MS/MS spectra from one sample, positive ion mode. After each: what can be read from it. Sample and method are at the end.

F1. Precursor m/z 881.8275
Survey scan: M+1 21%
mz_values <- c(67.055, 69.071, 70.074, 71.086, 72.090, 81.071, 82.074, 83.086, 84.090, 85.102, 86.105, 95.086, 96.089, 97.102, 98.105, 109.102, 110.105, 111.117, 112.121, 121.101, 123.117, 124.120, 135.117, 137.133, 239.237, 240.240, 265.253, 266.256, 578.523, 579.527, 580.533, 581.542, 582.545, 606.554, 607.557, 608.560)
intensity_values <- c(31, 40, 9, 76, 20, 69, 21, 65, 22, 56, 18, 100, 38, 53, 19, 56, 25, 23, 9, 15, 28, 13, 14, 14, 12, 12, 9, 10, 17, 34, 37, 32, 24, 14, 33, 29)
assignment <- c("C5H7+", "C5H9+", NA, "C5H11+", NA, "C6H9+", NA, "C6H11+", NA, "C6H13+", NA, "C7H11+", NA, "C7H13+", NA, "C8H13+", NA, "C8H15+", NA, "C9H13+", "C9H15+", NA, "C10H15+", "C10H17+", "C16H31O+", NA, "C18H33O+", NA, NA, NA, "C36H70NO4+", NA, "C36H72NO4+", NA, NA, "C38H74NO4+")
-> Ion formula C54H109N2O6+; adduct and structure open. Another ion of the same compound would help confirm this. Elutes at 1731 s. Energy setting: 30.

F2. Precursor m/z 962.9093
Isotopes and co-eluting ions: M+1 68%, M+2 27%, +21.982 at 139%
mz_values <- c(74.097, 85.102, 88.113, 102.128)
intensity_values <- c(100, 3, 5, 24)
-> Ion formula C61H120NO6+; adduct and structure open. Likely class: Glycerolipids. Elutes at 1745 s. Energy setting: 30.

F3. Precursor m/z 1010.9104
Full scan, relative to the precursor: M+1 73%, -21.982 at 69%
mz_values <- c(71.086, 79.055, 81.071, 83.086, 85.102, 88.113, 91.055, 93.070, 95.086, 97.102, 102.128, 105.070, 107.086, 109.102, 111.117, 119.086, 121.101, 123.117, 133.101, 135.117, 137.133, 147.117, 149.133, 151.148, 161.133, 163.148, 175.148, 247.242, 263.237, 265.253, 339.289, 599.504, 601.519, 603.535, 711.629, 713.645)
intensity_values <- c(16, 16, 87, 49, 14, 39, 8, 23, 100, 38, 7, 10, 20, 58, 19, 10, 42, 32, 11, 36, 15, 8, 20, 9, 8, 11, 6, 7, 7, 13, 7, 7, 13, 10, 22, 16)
assignment <- c("C5H11+", "C6H7+", "C6H9+", "C6H11+", "C6H13+", NA, "C7H7+", "C7H9+", "C7H11+", "C7H13+", NA, "C8H9+", "C8H11+", "C8H13+", "C8H15+", "C9H11+", "C9H13+", "C9H15+", "C10H13+", "C10H15+", "C10H17+", "C11H15+", "C11H17+", "C11H19+", "C12H17+", "C12H19+", "C13H19+", "C18H31+", "C18H31O+", "C18H33O+", "C21H39O3+", "C39H67O4+", "C39H69O4+", "C39H71O4+", "C47H83O4+", "C47H85O4+")
-> Ion formula C65H120NO6+; adduct and structure open. Likely class: Glycerolipids. Elutes at 1741 s. Energy setting: 30.

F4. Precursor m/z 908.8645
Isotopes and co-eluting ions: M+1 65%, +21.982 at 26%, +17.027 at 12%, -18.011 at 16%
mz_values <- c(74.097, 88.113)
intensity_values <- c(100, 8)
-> Ion formula C57H114NO6+; adduct and structure open. Likely class: Glycerolipids. Elutes at 1735 s. Energy setting: 30.

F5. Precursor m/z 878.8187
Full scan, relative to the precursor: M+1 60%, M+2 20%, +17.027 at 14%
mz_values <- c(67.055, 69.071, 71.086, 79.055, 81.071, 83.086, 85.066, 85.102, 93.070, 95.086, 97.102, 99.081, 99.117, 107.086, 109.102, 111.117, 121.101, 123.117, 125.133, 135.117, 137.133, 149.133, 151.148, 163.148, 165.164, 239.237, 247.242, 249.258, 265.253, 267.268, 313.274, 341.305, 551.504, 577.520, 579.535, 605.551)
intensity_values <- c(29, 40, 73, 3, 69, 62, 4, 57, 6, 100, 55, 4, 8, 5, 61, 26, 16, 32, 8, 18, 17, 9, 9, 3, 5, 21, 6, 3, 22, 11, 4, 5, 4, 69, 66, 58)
assignment <- c("C5H7+", "C5H9+", "C5H11+", NA, "C6H9+", "C6H11+", NA, "C6H13+", "C7H9+", "C7H11+", "C7H13+", NA, "C7H15+", "C8H11+", "C8H13+", "C8H15+", "C9H13+", "C9H15+", "C9H17+", "C10H15+", "C10H17+", "C11H17+", "C11H19+", NA, "C12H21+", "C16H31O+", "C18H31+", NA, "C18H33O+", "C18H35O+", "C19H37O3+", "C21H41O3+", NA, "C37H69O4+", "C37H71O4+", "C39H73O4+")
-> [M+NH4]+ of TG 52:1, C55H104O6 (rule-based lipid annotation). Elutes at 1735 s. Energy setting: 30.

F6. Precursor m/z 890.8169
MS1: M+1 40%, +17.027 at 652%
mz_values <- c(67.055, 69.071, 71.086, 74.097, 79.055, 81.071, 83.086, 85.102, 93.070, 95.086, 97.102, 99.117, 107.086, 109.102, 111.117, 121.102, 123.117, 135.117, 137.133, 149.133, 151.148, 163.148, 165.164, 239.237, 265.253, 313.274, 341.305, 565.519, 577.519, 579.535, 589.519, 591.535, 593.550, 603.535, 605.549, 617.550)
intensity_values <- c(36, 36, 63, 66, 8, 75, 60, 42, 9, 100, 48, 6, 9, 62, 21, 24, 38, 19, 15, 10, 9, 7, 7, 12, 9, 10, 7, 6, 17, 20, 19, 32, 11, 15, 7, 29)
assignment <- c("C5H7+", "C5H9+", "C5H11+", NA, "C6H7+", "C6H9+", "C6H11+", "C6H13+", "C7H9+", "C7H11+", "C7H13+", "C7H15+", "C8H11+", "C8H13+", "C8H15+", "C9H13+", "C9H15+", "C10H15+", "C10H17+", "C11H17+", "C11H19+", "C12H19+", "C12H21+", "C16H31O+", "C18H33O+", "C19H37O3+", "C21H41O3+", "C36H69O4+", "C37H69O4+", "C37H71O4+", "C38H69O4+", "C38H71O4+", "C38H73O4+", "C39H71O4+", "C39H73O4+", "C40H73O4+")
-> Ion formula C56H108NO6+; adduct and structure open. Likely class: Glycerolipids. Elutes at 1725 s. Energy setting: 30.

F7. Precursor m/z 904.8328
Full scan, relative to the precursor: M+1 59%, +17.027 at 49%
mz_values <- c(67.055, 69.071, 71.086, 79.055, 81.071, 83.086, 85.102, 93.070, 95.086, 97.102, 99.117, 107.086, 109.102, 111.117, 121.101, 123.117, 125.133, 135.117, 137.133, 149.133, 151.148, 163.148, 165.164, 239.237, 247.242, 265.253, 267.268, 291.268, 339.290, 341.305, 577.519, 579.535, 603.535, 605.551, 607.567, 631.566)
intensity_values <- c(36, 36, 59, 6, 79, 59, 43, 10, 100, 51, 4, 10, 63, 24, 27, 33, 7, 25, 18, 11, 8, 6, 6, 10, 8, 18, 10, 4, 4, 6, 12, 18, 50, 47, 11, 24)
assignment <- c("C5H7+", "C5H9+", "C5H11+", "C6H7+", "C6H9+", "C6H11+", "C6H13+", "C7H9+", "C7H11+", "C7H13+", "C7H15+", "C8H11+", "C8H13+", "C8H15+", "C9H13+", "C9H15+", "C9H17+", "C10H15+", "C10H17+", "C11H17+", "C11H19+", "C12H19+", "C12H21+", "C16H31O+", "C18H31+", "C18H33O+", "C18H35O+", "C20H35O+", "C21H39O3+", "C21H41O3+", "C37H69O4+", "C37H71O4+", "C39H71O4+", "C39H73O4+", "C39H75O4+", "C41H75O4+")
-> Lipid: TG 54:2 (C57H106O6, [M+NH4]+). Elutes at 1732 s. Energy setting: 30.

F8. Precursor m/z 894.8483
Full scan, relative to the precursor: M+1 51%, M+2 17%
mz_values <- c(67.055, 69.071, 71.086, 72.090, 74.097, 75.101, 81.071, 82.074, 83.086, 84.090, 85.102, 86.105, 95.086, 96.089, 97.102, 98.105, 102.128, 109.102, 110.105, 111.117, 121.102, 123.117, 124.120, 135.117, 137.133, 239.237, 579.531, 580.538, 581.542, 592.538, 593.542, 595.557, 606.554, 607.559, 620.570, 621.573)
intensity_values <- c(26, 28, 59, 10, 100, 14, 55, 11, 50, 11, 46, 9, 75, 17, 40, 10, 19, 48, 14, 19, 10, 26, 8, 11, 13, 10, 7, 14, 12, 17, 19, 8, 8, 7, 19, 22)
assignment <- c("C5H7+", "C5H9+", "C5H11+", NA, NA, NA, "C6H9+", NA, "C6H11+", NA, "C6H13+", NA, "C7H11+", NA, "C7H13+", NA, NA, "C8H13+", NA, "C8H15+", "C9H13+", "C9H15+", NA, "C10H15+", "C10H17+", "C16H31O+", NA, NA, NA, NA, NA, NA, NA, NA, NA, NA)
-> Ion formula C56H112NO6+; adduct and structure open. Likely class: Glycerolipids. Elutes at 1738 s. Energy setting: 30.

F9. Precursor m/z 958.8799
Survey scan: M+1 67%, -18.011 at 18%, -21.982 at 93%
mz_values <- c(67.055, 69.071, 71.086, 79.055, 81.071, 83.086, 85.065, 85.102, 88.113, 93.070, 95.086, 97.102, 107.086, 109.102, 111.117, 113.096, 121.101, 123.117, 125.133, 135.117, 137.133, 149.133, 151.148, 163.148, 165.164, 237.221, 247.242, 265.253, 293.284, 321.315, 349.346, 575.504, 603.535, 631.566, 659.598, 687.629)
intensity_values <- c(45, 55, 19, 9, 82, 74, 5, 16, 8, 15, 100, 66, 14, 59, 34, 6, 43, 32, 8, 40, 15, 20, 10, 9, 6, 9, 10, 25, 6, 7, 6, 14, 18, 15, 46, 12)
assignment <- c("C5H7+", "C5H9+", "C5H11+", "C6H7+", "C6H9+", "C6H11+", "C5H9O+", "C6H13+", "C5H14N+", "C7H9+", "C7H11+", "C7H13+", "C8H11+", "C8H13+", "C8H15+", "C7H13O+", "C9H13+", "C9H15+", "C9H17+", "C10H15+", "C10H17+", "C11H17+", "C11H19+", "C12H19+", "C12H21+", "C16H29O+", "C18H31+", "C18H33O+", "C20H37O+", "C22H41O+", "C24H45O+", "C37H67O4+", "C39H71O4+", "C41H75O4+", "C43H79O4+", "C45H83O4+")
-> Level 3: TG 58:3 | C61H112O6 | [M+NH4]+. Elutes at 1738 s. Energy setting: 30.

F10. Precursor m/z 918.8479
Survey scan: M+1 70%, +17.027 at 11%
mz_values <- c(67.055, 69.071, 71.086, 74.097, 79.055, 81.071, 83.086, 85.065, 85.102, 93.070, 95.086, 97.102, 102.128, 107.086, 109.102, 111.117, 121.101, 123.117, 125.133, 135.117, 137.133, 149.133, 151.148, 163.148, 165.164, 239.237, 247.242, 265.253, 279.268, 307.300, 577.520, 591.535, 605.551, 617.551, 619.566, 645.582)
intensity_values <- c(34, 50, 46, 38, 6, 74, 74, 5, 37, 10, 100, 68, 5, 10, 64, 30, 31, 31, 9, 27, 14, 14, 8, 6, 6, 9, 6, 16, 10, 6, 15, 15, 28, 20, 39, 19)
assignment <- c("C5H7+", "C5H9+", "C5H11+", NA, "C6H7+", "C6H9+", "C6H11+", "C5H9O+", "C6H13+", "C7H9+", "C7H11+", "C7H13+", NA, "C8H11+", "C8H13+", "C8H15+", "C9H13+", "C9H15+", "C9H17+", "C10H15+", "C10H17+", "C11H17+", "C11H19+", "C12H19+", "C12H21+", "C16H31O+", "C18H31+", "C18H33O+", "C19H35O+", "C21H39O+", "C37H69O4+", "C38H71O4+", "C39H73O4+", "C40H73O4+", "C40H75O4+", "C42H77O4+")
-> Ion formula C58H112NO6+; adduct and structure open. Likely class: Glycerolipids. Elutes at 1735 s. Energy setting: 30.

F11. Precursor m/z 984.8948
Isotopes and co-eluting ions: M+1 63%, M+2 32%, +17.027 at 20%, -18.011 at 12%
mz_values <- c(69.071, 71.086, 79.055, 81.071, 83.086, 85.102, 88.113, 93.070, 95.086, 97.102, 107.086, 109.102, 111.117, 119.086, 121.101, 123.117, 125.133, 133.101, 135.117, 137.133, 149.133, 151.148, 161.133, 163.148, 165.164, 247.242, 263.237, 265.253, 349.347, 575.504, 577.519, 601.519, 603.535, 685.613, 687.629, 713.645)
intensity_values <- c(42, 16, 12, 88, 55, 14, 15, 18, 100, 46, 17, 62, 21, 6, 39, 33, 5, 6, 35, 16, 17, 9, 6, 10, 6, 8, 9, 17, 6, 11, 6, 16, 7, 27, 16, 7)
assignment <- c("C5H9+", "C5H11+", "C6H7+", "C6H9+", "C6H11+", "C6H13+", NA, "C7H9+", "C7H11+", "C7H13+", "C8H11+", "C8H13+", "C8H15+", "C9H11+", "C9H13+", "C9H15+", "C9H17+", "C10H13+", "C10H15+", "C10H17+", "C11H17+", "C11H19+", "C12H17+", "C12H19+", "C12H21+", "C18H31+", "C18H31O+", "C18H33O+", "C24H45O+", "C37H67O4+", "C37H69O4+", "C39H69O4+", "C39H71O4+", "C45H81O4+", "C45H83O4+", "C47H85O4+")
-> Ion formula C63H118NO6+; adduct and structure open. Likely class: Glycerolipids. Elutes at 1740 s. Energy setting: 30.

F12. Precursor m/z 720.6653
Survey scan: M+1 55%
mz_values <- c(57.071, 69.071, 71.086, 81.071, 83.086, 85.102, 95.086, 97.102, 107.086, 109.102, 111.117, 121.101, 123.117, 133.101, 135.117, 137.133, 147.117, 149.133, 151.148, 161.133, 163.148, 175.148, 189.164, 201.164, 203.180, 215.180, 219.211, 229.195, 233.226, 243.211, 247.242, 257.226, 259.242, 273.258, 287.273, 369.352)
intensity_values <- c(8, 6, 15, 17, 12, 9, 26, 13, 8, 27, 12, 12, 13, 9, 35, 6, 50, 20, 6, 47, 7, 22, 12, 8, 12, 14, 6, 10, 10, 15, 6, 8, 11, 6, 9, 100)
assignment <- c("C4H9+", "C5H9+", "C5H11+", "C6H9+", "C6H11+", "C6H13+", "C7H11+", "C7H13+", "C8H11+", "C8H13+", "C8H15+", "C9H13+", "C9H15+", "C10H13+", "C10H15+", "C10H17+", "C11H15+", "C11H17+", "C11H19+", "C12H17+", "C12H19+", "C13H19+", "C14H21+", "C15H21+", "C15H23+", "C16H23+", "C16H27+", "C17H25+", "C17H29+", "C18H27+", "C18H31+", "C19H29+", "C19H31+", "C20H33+", "C21H35+", "C27H45+")
-> [M+NH4]+ of CE 22:3, C49H82O2 (rule-based lipid annotation). Elutes at 1736 s. Energy setting: 30.

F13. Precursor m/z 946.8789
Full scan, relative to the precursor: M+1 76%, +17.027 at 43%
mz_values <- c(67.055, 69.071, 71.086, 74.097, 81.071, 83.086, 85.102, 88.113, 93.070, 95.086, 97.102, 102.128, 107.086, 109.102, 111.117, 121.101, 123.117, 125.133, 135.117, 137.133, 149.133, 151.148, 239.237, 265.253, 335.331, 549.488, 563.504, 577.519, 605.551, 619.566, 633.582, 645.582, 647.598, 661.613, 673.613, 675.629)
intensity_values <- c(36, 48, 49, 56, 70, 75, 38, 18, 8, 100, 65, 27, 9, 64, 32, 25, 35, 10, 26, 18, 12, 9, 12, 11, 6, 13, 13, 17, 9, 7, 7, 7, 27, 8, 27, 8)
assignment <- c("C5H7+", "C5H9+", "C5H11+", NA, "C6H9+", "C6H11+", "C6H13+", NA, "C7H9+", "C7H11+", "C7H13+", NA, "C8H11+", "C8H13+", "C8H15+", "C9H13+", "C9H15+", "C9H17+", "C10H15+", "C10H17+", "C11H17+", "C11H19+", "C16H31O+", "C18H33O+", "C23H43O+", "C35H65O4+", "C36H67O4+", "C37H69O4+", "C39H73O4+", "C40H75O4+", "C41H77O4+", "C42H77O4+", "C42H79O4+", "C43H81O4+", "C44H81O4+", "C44H83O4+")
-> Ion formula C60H116NO6+; adduct and structure open. Likely class: Glycerolipids. Elutes at 1751 s. Energy setting: 30.

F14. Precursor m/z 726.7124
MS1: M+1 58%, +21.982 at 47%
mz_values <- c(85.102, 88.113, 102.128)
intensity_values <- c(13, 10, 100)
assignment <- c("C6H13+", NA, NA)
-> Level 4: C49H92NO2+. Elutes at 1741 s. Energy setting: 30.

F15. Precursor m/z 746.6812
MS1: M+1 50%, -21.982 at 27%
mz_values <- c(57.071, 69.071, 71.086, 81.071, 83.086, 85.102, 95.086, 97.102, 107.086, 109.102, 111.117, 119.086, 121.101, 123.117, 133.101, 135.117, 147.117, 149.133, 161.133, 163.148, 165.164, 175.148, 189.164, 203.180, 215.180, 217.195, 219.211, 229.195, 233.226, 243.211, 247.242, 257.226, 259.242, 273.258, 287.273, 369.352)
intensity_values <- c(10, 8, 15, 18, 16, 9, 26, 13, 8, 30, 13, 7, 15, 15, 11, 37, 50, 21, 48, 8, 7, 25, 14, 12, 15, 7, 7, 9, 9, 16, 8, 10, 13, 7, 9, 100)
assignment <- c("C4H9+", "C5H9+", "C5H11+", "C6H9+", "C6H11+", "C6H13+", "C7H11+", "C7H13+", "C8H11+", "C8H13+", "C8H15+", "C9H11+", "C9H13+", "C9H15+", "C10H13+", "C10H15+", "C11H15+", "C11H17+", "C12H17+", "C12H19+", "C12H21+", "C13H19+", "C14H21+", "C15H23+", "C16H23+", "C16H25+", "C16H27+", "C17H25+", "C17H29+", "C18H27+", "C18H31+", "C19H29+", "C19H31+", "C20H33+", "C21H35+", "C27H45+")
-> [M+NH4]+ of CE 24:4, C51H84O2 (rule-based lipid annotation). Elutes at 1735 s. Energy setting: 30.

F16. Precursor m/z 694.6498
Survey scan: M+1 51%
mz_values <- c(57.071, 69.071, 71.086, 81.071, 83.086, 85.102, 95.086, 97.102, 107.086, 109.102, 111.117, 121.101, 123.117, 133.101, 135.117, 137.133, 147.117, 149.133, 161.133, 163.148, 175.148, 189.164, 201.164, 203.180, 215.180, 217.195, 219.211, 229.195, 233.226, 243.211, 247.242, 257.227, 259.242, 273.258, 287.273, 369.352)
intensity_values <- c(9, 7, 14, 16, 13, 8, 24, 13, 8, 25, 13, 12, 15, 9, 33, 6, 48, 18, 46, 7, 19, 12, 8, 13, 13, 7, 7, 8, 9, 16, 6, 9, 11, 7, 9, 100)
assignment <- c("C4H9+", "C5H9+", "C5H11+", "C6H9+", "C6H11+", "C6H13+", "C7H11+", "C7H13+", "C8H11+", "C8H13+", "C8H15+", "C9H13+", "C9H15+", "C10H13+", "C10H15+", "C10H17+", "C11H15+", "C11H17+", "C12H17+", "C12H19+", "C13H19+", "C14H21+", "C15H21+", "C15H23+", "C16H23+", "C16H25+", "C16H27+", "C17H25+", "C17H29+", "C18H27+", "C18H31+", "C19H29+", "C19H31+", "C20H33+", "C21H35+", "C27H45+")
-> cholesteryl ester; CE 20:2; C47H80O2; [M+NH4]+. Elutes at 1733 s. Energy setting: 30.

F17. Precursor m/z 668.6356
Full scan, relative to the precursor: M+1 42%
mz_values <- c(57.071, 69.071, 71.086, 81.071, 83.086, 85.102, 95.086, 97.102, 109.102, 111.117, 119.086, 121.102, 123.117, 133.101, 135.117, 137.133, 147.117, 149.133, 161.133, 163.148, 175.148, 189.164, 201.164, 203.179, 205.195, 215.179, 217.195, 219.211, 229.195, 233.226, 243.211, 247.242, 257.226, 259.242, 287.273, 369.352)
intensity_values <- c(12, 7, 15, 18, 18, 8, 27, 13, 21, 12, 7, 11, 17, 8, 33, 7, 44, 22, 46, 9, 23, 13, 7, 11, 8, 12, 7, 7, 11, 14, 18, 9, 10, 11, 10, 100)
assignment <- c("C4H9+", "C5H9+", "C5H11+", "C6H9+", "C6H11+", "C6H13+", "C7H11+", "C7H13+", "C8H13+", "C8H15+", "C9H11+", "C9H13+", "C9H15+", "C10H13+", "C10H15+", "C10H17+", "C11H15+", "C11H17+", "C12H17+", "C12H19+", "C13H19+", "C14H21+", "C15H21+", "C15H23+", "C15H25+", "C16H23+", "C16H25+", "C16H27+", "C17H25+", "C17H29+", "C18H27+", "C18H31+", "C19H29+", "C19H31+", "C21H35+", "C27H45+")
-> cholesteryl ester; CE 18:1; C45H78O2; [M+NH4]+. Elutes at 1728 s. Energy setting: 30.

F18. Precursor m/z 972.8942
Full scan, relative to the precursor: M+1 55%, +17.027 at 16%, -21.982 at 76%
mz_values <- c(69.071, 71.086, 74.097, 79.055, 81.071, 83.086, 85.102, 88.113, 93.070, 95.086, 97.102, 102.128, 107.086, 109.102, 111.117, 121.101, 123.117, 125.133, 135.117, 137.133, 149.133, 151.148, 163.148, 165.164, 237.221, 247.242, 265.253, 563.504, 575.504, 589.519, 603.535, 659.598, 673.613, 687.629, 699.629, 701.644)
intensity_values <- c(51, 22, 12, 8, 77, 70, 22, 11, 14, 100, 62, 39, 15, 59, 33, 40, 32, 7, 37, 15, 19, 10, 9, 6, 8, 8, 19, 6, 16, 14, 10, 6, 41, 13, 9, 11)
assignment <- c("C5H9+", "C5H11+", NA, "C6H7+", "C6H9+", "C6H11+", "C6H13+", NA, "C7H9+", "C7H11+", "C7H13+", NA, "C8H11+", "C8H13+", "C8H15+", "C9H13+", "C9H15+", "C9H17+", "C10H15+", "C10H17+", "C11H17+", "C11H19+", "C12H19+", "C12H21+", "C16H29O+", "C18H31+", "C18H33O+", "C36H67O4+", "C37H67O4+", "C38H69O4+", "C39H71O4+", "C43H79O4+", "C44H81O4+", "C45H83O4+", "C46H83O4+", "C46H85O4+")
-> Ion formula C62H118NO6+; adduct and structure open. Likely class: Glycerolipids. Elutes at 1748 s. Energy setting: 30.

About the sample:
Sample origin: Homo sapiens
Acquired on: Thermo Q Exactive Orbitrap
Extract: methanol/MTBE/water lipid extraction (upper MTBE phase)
Material: pancreatic cancer cells
Strain: MiaPaCa-2
This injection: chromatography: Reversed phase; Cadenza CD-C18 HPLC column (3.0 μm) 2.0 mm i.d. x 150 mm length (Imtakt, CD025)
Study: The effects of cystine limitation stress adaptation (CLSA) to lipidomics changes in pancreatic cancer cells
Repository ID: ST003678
